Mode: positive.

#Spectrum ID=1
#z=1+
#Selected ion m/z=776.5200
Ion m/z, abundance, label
146.9816, 167, C2H5NaO4P+
184.0730, 999, 
185.0767, 160, 
186.0771, 26, 
285.2418, 23, 
571.4715, 87, C37H63O4+
593.4531, 694, 
717.4448, 299, C39H67NaO8P+ (C3H9N lost)
776.5142, 132, C42H76NNaO8P+ precursor
Call: Composition C42H76NNaO8P+; not identified further. Likely class: Glycerophospholipids. Eluted at 1001 s.

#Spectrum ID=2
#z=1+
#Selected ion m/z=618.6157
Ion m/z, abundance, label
250.2529, 121, C17H32N+
252.2684, 143, C17H34N+
264.2679, 999, C18H34N+
265.2713, 125, 
282.2786, 235, C18H36NO+
283.2819, 31, 
354.3727, 28, 
Call: Composition C41H80NO2+; not identified further. Likely class: Sphingolipids. Eluted at 1495 s.

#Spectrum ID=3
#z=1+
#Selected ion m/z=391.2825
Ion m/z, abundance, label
113.0950, 305, C7H13O+
114.1393, 169, 
149.0229, 999, C8H5O3+
150.0352, 495, 
167.0449, 193, 
279.2012, 502, 
280.2017, 928, C17H28O3+•
373.4357, 145, 
374.3359, 452, 
375.2251, 278, 
Call: Composition C24H39O4+; not identified further. Likely class: Benzene and substituted derivatives. Eluted at 1571 s.
Ranked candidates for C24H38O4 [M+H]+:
- Di-n-2-propylpentylphthalate, CCCC(CCC)COC(=O)c1ccccc1C(=O)OCC(CCC)CCC 0.04
- Dioctyl Phthalate, CCCCCCCCOC(=O)c1ccccc1C(=O)OCCCCCCCC 0.04
- Diisooctyl phthalate, CC(C)CCCCCOC(=O)c1ccccc1C(=O)OCCCCCC(C)C 0.03
- none of these 0.89

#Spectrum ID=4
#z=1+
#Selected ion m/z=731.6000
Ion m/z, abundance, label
184.0728, 999, C5H15NO4P+
185.0763, 247, 
186.0775, 102, 
Call: Fragments are those of a sphingomyelin. Mass fits SM 36:1;O2, C41H83N2O6P, as [M+H]+. Sum composition; the individual chains are not resolved. Eluted at 1118 s.

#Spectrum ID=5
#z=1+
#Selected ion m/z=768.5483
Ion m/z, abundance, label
120.9658, 518, 
145.9974, 52, C2H6NNaO3P+
164.0080, 921, C2H8NNaO4P+
184.0730, 424, 
265.2522, 51, C18H33O+
441.2365, 97, C21H39NaO6P+
443.2526, 44, C21H41NaO6P+
605.5490, 999, C39H73O4+ (C2H7NNaO4P lost)
627.5303, 924, C39H72NaO4+ (C2H8NO4P lost)
725.5078, 169, C39H75NaO8P+ (C2H5N lost)
Call: Composition C41H80NNaO8P+; not identified further. Likely class: Glycerophospholipids. Eluted at 1345 s.

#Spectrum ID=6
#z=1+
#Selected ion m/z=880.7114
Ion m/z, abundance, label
184.0750, 999, C12H10NO+
579.7407, 28, 
592.5736, 43, 
696.8955, 32, 
697.7749, 31, 
820.8163, 90, 
821.7612, 67, 
850.6483, 25, 
861.8203, 30, 
862.9055, 84, 
Call: Lipid PC O-44:4 (C52H98NO7P, [M+H]+); chains and positions are not fixed. Eluted at 1458 s.

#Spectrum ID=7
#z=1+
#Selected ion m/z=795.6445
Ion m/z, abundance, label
493.4243, 99, C31H57O4+
515.4060, 92, 
519.4398, 64, C33H59O4+
541.4217, 70, 
545.4550, 39, C35H61O4+
567.4374, 43, C35H60NaO4+
569.4532, 40, 
573.4861, 48, C37H65O4+
595.4685, 53, C37H64NaO4+
795.6456, 999, C49H88NaO6+ precursor
Call: Likely formula C49H88O6 ([M+Na]+, ion C49H88NaO6+). Likely class: Glycerolipids. Eluted at 1569 s.

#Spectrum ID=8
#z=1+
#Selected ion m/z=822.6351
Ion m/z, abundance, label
184.0713, 999, 
497.3621, 23, 
536.5841, 21, 
639.6786, 108, C46H87+ (C2H2NO7P lost)
762.8596, 123, 
763.6774, 559, 
Call: Lipid: PC O-40:5 (C48H88NO7P, [M+H]+). Eluted at 1305 s.

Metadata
Source: Homo sapiens
MS platform: LTQ Velos ETD
Run details: clinical group: reference population, no known metabolic disease; method: LC-MS/MS lipidomics positive mode; material: blood plasma
Title: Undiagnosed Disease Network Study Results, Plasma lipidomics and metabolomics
